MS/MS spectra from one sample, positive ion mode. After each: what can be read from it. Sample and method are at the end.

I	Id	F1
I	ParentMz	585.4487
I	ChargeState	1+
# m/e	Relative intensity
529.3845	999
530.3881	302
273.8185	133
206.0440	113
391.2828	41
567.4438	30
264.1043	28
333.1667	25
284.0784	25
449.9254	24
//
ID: Not annotated. RT = 31.3 min

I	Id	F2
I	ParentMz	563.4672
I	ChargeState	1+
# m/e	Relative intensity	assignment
293.1739	999	C17H25O4+
237.1114	760	C13H17O4+
507.4032	557	C31H55O5+ loss of C4H8
209.1168	184	C12H17O3+
508.4068	130
294.1773	118
238.1150	71
181.0490	36
206.0452	32
265.1790	21
//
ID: Best ion formula, uncertain: C35H63O5+. Estimated probability 0.52. RT = 31.6 min

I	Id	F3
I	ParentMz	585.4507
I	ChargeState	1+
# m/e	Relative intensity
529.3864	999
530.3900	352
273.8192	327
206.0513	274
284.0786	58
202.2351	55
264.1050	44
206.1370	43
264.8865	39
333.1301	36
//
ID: Unknown. RT = 34.6 min

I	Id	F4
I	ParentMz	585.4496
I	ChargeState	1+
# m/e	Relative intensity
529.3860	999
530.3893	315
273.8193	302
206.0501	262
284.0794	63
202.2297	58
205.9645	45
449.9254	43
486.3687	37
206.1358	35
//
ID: Not annotated. RT = 33.9 min

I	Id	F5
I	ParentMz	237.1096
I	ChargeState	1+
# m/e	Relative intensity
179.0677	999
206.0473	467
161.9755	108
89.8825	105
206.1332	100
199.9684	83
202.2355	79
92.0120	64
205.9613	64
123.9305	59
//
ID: Unassigned. RT = 34.3 min

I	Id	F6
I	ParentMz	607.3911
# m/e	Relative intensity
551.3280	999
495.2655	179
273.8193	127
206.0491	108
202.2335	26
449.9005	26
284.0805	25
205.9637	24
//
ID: No annotation. RT = 34.5 min

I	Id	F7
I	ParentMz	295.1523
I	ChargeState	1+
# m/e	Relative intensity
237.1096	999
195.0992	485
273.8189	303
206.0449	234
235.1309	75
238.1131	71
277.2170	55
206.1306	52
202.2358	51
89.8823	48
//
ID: Unassigned. RT = 34.3 min

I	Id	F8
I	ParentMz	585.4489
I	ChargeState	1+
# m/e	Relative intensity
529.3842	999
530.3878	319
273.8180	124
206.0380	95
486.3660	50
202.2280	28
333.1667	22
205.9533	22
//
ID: Not annotated. RT = 31.8 min

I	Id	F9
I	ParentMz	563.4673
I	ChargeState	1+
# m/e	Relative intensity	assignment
293.1739	999	C17H25O4+
237.1115	704	C13H17O4+
507.4033	585	C31H55O5+ loss of C4H8
209.1168	199	C12H17O3+
273.8184	39
206.0432	35
181.0489	32
//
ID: Best ion formula, uncertain: C35H63O5+. Estimated probability 0.57. RT = 31.4 min

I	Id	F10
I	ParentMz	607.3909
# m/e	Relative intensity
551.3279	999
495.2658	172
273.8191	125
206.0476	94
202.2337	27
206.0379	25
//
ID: Unassigned. RT = 34.3 min

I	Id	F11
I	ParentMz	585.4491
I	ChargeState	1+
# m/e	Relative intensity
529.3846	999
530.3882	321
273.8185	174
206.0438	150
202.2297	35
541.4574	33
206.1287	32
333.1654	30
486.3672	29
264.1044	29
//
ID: No annotation. RT = 32.6 min

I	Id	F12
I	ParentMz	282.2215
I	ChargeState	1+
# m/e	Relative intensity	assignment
134.0960	999	C9H12N+
211.1349	688	C15H17N+•
210.1270	263	C15H16N+ loss of C5H12
282.2205	217	C20H28N+ (precursor)
212.1379	92
170.0959	88	C12H12N+
247.2410	87
265.2516	83
135.0993	74
273.8181	52
//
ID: C20H28N+; most likely C20H27N as [M+H]+. No structure assigned. Estimated probability 0.99. RT = 31.0 min.
Ranked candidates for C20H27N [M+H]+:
- 32% N-phenyl-4-(2,4,4-trimethylpentan-2-yl)aniline, CC(C)(C)CC(C)(C)c1ccc(Nc2ccccc2)cc1
- 4% DBDPA, CC(C)(C)c1ccc(Nc2ccc(C(C)(C)C)cc2)cc1
- 64% other

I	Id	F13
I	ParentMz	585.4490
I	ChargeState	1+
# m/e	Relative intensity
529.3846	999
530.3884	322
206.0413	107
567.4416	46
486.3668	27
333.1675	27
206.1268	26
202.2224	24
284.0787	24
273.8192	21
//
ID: Unassigned. RT = 31.2 min

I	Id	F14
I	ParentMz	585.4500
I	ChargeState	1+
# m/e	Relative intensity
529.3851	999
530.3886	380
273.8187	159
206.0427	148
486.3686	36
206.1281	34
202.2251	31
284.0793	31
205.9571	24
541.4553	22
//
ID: Not annotated. RT = 32.7 min

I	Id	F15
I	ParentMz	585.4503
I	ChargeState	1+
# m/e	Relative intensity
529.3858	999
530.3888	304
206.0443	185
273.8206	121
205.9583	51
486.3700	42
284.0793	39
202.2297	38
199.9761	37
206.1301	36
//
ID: Not annotated. RT = 33.3 min

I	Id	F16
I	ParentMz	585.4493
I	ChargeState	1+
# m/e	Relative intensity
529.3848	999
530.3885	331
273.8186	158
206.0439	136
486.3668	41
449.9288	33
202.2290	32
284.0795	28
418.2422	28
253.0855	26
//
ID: Unassigned. RT = 32.6 min

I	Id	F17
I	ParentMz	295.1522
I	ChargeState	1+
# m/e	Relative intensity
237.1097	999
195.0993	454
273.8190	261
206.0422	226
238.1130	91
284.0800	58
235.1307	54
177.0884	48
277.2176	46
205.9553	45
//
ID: Unknown. RT = 34.2 min

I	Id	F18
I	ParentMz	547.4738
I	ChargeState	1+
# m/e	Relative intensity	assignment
221.1165	999	C13H17O3+
273.8184	368
491.4083	329	C31H55O4+ loss of C4H8
206.0465	321
277.1788	166	C17H25O3+
487.4112	147
295.1891	121
203.1059	105	C13H15O2+
202.2329	102
161.9646	57
//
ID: Ion formula C35H63O4+; adduct and structure open. Estimated probability 0.94. RT = 34.7 min

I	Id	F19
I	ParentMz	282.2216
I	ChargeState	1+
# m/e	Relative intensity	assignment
134.0961	999	C9H12N+
211.1351	595	C15H17N+•
210.1270	304	C15H16N+ loss of C5H12
282.2207	193	C20H28N+ (precursor)
170.0959	105	C12H12N+
265.2516	103
135.0994	92
247.2413	84
196.1115	83	C14H14N+ loss of C6H14
212.1379	77
//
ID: C20H28N+; most likely C20H27N as [M+H]+. No structure assigned. Estimated probability 0.98. RT = 30.9 min.
Ranked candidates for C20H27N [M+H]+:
- 32% N-phenyl-4-(2,4,4-trimethylpentan-2-yl)aniline, CC(C)(C)CC(C)(C)c1ccc(Nc2ccccc2)cc1
- 4% DBDPA, CC(C)(C)c1ccc(Nc2ccc(C(C)(C)C)cc2)cc1
- 64% other

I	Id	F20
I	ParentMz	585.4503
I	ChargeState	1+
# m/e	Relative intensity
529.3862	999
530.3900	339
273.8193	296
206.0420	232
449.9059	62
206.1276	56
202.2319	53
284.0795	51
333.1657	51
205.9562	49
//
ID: Unassigned. RT = 34.1 min

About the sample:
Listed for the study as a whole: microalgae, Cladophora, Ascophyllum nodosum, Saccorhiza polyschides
Acquired on: LTQ Orbitrap
Strain: CCAP 1388-6
Extract: ethyl acetate
Material: microalgal culture extract
Study: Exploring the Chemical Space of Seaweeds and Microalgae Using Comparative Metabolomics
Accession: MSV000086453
